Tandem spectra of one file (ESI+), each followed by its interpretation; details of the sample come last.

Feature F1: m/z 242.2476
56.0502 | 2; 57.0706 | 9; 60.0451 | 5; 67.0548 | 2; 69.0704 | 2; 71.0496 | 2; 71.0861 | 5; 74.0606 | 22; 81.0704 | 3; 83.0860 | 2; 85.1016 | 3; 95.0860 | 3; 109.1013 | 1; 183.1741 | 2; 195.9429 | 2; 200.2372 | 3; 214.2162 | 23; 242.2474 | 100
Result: Peaks explained: 214.2162 C13H28NO+, 74.0606 C3H8NO+, 60.0451 C2H6NO+, 57.0706 C4H9+. Ion C15H32NO+, likely [M+H]+ of C15H31NO; structure open. (p = 0.90). Retention 135 s.

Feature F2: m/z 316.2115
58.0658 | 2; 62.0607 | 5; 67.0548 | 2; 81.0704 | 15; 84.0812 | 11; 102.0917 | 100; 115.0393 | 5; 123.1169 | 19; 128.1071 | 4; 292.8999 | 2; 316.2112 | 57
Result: Ion C16H30NO5+, likely [M+H]+ of C16H29NO5; structure open. (p = 0.90). Retention 138 s.
Ranked candidates for C16H29NO5 [M+H]+: COC(=O)CCC(=O)OCCN1C(C)(C)CC(O)CC1(C)C, p=0.11 | CC1(C)CC(OC(=O)CCCC(=O)O)CC(C)(C)N1CCO (in silico), p=0.03 | COC(=O)CCC(=O)OC1CC(C)(C)N(CCO)C(C)(C)C1 (in silico), p=0.03 | something else, p=0.83

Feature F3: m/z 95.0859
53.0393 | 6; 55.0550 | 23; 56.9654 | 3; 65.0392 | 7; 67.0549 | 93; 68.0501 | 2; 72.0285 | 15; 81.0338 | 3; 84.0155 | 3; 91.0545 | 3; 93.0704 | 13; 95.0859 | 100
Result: Fragment formulas: 67.0549 C5H7+, 55.0550 C4H7+. Ion formula C7H11+; adduct and structure open. (p = 1.00). Retention 140 s.

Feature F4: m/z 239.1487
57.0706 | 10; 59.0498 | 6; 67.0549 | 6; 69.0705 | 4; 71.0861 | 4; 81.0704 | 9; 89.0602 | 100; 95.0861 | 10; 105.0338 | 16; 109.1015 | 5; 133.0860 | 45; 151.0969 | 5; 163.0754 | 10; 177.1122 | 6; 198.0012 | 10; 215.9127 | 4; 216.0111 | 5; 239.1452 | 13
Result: Main product ions: 133.0860 C6H13O3+, 105.0338 C7H5O+, 89.0602 C4H9O2+. Ion C10H23O6+, likely [M+H]+ of C10H22O6; structure open. Likely class: Organooxygen compounds. (p = 0.93). Retention 141 s.
Ranked candidates for C10H22O6 [M+H]+: pentaethylene glycol, OCCOCCOCCOCCOCCO, p=0.30 | something else, p=0.70

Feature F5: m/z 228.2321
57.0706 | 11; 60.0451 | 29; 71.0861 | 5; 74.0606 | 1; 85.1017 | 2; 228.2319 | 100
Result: Main product ions: 85.1017 C6H13+, 71.0861 C5H11+, 60.0451 C2H6NO+, 57.0706 C4H9+. Ion C14H30NO+, likely [M+H]+ of C14H29NO; structure open. (p = 0.93). Retention 142 s.
Ranked candidates for C14H29NO [M+H]+: N-dodecylacetamide, CCCCCCCCCCCCNC(C)=O, p=0.48 | something else, p=0.52

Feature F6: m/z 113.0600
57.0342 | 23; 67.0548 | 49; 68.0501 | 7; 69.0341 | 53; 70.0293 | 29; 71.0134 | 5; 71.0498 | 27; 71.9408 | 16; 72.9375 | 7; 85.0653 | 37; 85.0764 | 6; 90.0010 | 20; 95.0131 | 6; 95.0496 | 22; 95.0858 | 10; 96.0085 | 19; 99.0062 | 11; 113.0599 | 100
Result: Main product ions: 85.0653 C5H9O+, 69.0341 C4H5O+, 67.0548 C5H7+. Ion formula C6H9O2+; adduct and structure open. (p = 1.00). Retention 143 s.
Ranked candidates for C6H10O3 [M+H-H2O]+: (Hydroxyethyl)methacrylate, C=C(C)C(=O)OCCO, p=0.14 | something else, p=0.86

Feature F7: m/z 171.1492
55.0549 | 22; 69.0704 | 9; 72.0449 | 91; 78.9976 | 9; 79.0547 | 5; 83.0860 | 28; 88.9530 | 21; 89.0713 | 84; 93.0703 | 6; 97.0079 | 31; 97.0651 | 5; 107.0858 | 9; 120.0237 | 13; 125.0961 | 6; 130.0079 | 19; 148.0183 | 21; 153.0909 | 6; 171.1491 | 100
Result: Peaks explained: 89.0713 C3H9N2O+, 83.0860 C6H11+, 72.0449 C3H6NO+. Ion C9H19N2O+, likely [M+H]+ of C9H18N2O; structure open. (p = 0.91). Retention 148 s.
Ranked candidates for C9H18N2O [M+H]+: 3-Cyclohexyl-1,1-dimethylurea, CN(C)C(=O)NC1CCCCC1, p=0.24 | something else, p=0.76

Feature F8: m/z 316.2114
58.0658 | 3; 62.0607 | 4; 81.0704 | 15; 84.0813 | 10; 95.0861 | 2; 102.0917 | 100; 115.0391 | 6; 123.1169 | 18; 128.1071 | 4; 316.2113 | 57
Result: Fragment formulas: 123.1169 C9H15+, 115.0391 C5H7O3+, 102.0917 C5H12NO+, 84.0813 C5H10N+, 81.0704 C6H9+. Ion C16H30NO5+, likely [M+H]+ of C16H29NO5; structure open. (p = 0.90). Retention 149 s.
Ranked candidates for C16H29NO5 [M+H]+: COC(=O)CCC(=O)OCCN1C(C)(C)CC(O)CC1(C)C, p=0.11 | CC1(C)CC(OC(=O)CCCC(=O)O)CC(C)(C)N1CCO (in silico), p=0.03 | COC(=O)CCC(=O)OC1CC(C)(C)N(CCO)C(C)(C)C1 (in silico), p=0.03 | something else, p=0.83

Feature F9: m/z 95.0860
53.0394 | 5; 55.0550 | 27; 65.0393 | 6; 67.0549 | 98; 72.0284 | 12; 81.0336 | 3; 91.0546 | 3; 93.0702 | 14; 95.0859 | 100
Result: Fragment formulas: 67.0549 C5H7+, 65.0393 C5H5+, 55.0550 C4H7+, 53.0394 C4H5+. Ion formula C7H11+; adduct and structure open. May be an in-source fragment. (p = 1.00). Retention 151 s.

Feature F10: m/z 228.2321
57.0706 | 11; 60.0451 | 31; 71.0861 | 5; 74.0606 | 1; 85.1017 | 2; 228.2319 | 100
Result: Assigned ions: 85.1017 C6H13+, 71.0861 C5H11+, 60.0451 C2H6NO+, 57.0706 C4H9+. Ion C14H30NO+, likely [M+H]+ of C14H29NO; structure open. (p = 0.93). Retention 152 s.
Ranked candidates for C14H29NO [M+H]+: N-dodecylacetamide, CCCCCCCCCCCCNC(C)=O, p=0.48 | something else, p=0.52

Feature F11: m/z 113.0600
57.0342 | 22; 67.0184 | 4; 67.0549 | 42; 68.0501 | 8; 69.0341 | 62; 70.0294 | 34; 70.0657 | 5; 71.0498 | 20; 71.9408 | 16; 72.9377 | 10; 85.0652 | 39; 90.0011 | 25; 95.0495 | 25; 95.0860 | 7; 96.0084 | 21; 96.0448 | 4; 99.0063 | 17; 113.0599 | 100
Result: Fragments: 85.0652 C5H9O+, 69.0341 C4H5O+, 67.0549 C5H7+. Ion formula C6H9O2+; adduct and structure open. (p = 0.98). Retention 154 s.

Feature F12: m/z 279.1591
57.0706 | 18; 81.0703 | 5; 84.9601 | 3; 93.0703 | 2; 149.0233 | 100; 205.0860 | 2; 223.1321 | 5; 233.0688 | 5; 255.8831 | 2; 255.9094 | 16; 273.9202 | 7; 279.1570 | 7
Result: Fragments: 149.0233 C8H5O3+, 81.0703 C6H9+, 57.0706 C4H9+. Ion C16H23O4+, likely [M+H]+ of C16H22O4; structure open. (p = 0.90). Retention 155 s.
Ranked candidates for C16H22O4 [M+H]+: Dibutyl phthalate, CCCCOC(=O)c1ccccc1C(=O)OCCCC, p=0.35 | O=C1CCC2(CC1)OOC1(O2)C2CC3CC(C2)CC1C3, p=0.29 | Diisobutyl phthalate, CC(C)COC(=O)c1ccccc1C(=O)OCC(C)C, p=0.07 | something else, p=0.29

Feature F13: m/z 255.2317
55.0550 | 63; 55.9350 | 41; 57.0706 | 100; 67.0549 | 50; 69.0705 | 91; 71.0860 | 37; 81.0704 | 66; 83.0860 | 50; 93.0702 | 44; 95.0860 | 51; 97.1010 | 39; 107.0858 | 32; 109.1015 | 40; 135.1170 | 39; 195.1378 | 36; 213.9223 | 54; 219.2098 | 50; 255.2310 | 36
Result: Assigned ions: 81.0704 C6H9+, 69.0705 C5H9+, 57.0706 C4H9+. Ion formula C16H31O2+; adduct and structure open. Likely class: Fatty Acyls. (p = 1.00). Retention 159 s.

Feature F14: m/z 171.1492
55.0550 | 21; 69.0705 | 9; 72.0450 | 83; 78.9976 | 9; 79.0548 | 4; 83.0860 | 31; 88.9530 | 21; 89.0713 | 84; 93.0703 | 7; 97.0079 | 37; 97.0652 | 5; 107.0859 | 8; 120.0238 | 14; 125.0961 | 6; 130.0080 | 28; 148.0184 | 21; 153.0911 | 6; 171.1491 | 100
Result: Assigned ions: 107.0859 C8H11+, 89.0713 C3H9N2O+, 83.0860 C6H11+, 72.0450 C3H6NO+, 69.0705 C5H9+, 55.0550 C4H7+. Ion C9H19N2O+, likely [M+H]+ of C9H18N2O; structure open. (p = 0.90). Retention 159 s.
Ranked candidates for C9H18N2O [M+H]+: 3-Cyclohexyl-1,1-dimethylurea, CN(C)C(=O)NC1CCCCC1, p=0.24 | something else, p=0.76

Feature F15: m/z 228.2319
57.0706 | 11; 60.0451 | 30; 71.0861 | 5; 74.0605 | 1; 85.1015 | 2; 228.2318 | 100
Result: Fragment formulas: 85.1015 C6H13+, 71.0861 C5H11+, 60.0451 C2H6NO+, 57.0706 C4H9+. Ion C14H30NO+, likely [M+H]+ of C14H29NO; structure open. (p = 0.93). Retention 163 s.
Ranked candidates for C14H29NO [M+H]+: N-dodecylacetamide, CCCCCCCCCCCCNC(C)=O, p=0.48 | something else, p=0.52

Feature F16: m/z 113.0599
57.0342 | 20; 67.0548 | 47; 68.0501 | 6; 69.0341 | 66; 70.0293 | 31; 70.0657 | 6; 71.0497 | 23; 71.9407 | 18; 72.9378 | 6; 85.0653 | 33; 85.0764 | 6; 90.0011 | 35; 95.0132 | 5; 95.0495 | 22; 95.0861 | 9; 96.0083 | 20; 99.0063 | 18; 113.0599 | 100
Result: Fragments: 95.0495 C6H7O+, 85.0653 C5H9O+, 71.0497 C4H7O+, 69.0341 C4H5O+, 67.0548 C5H7+, 57.0342 C3H5O+. Ion formula C6H9O2+; adduct and structure open. (p = 1.00). Retention 165 s.
Ranked candidates for C6H10O3 [M+H-H2O]+: (Hydroxyethyl)methacrylate, C=C(C)C(=O)OCCO, p=0.27 | something else, p=0.73

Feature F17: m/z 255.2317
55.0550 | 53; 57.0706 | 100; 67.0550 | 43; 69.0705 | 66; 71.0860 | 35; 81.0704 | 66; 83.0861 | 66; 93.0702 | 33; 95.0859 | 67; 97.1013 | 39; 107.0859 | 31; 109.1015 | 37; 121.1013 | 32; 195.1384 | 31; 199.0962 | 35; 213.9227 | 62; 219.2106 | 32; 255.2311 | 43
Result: Peaks explained: 95.0859 C7H11+, 83.0861 C6H11+, 81.0704 C6H9+, 69.0705 C5H9+, 57.0706 C4H9+, 55.0550 C4H7+. Ion formula C16H31O2+; adduct and structure open. (p = 1.00). Retention 170 s.

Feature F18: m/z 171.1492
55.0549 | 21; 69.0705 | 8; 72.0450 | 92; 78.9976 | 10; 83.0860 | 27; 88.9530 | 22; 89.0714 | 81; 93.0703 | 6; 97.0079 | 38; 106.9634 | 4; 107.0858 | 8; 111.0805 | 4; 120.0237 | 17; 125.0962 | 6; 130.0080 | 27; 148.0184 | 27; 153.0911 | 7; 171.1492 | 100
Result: Fragment formulas: 89.0714 C3H9N2O+, 72.0450 C3H6NO+. Ion C9H19N2O+, likely [M+H]+ of C9H18N2O; structure open. (p = 0.90). Retention 170 s.
Ranked candidates for C9H18N2O [M+H]+: 3-Cyclohexyl-1,1-dimethylurea, CN(C)C(=O)NC1CCCCC1, p=0.24 | something else, p=0.76

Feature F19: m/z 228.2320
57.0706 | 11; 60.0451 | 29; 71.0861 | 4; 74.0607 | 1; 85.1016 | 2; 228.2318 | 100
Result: Fragments: 71.0861 C5H11+, 60.0451 C2H6NO+, 57.0706 C4H9+. Ion C14H30NO+, likely [M+H]+ of C14H29NO; structure open. (p = 0.93). Retention 174 s.
Ranked candidates for C14H29NO [M+H]+: N-dodecylacetamide, CCCCCCCCCCCCNC(C)=O, p=0.48 | something else, p=0.52

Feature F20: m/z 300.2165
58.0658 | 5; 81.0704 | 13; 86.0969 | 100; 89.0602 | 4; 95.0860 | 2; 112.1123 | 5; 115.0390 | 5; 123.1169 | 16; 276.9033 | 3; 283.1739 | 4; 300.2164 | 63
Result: Main product ions: 123.1169 C9H15+, 115.0390 C5H7O3+, 112.1123 C7H14N+, 86.0969 C5H12N+, 81.0704 C6H9+, 58.0658 C3H8N+. Ion C16H30NO4+, likely [M+H]+ of C16H29NO4; structure open. (p = 0.80). Retention 177 s.
Ranked candidates for C16H29NO4 [M+H]+: CCN1C(C)(C)CC(OC(=O)CCC(=O)OC)CC1(C)C, p=0.31 | CCN1C(C)(C)CC(OC(=O)CCCC(=O)O)CC1(C)C (in silico), p=0.10 | something else, p=0.59

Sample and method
Instrument: Q Exactive
Run details: method: polar C18, positive mode, Q Exactive; run type: blank
Dataset: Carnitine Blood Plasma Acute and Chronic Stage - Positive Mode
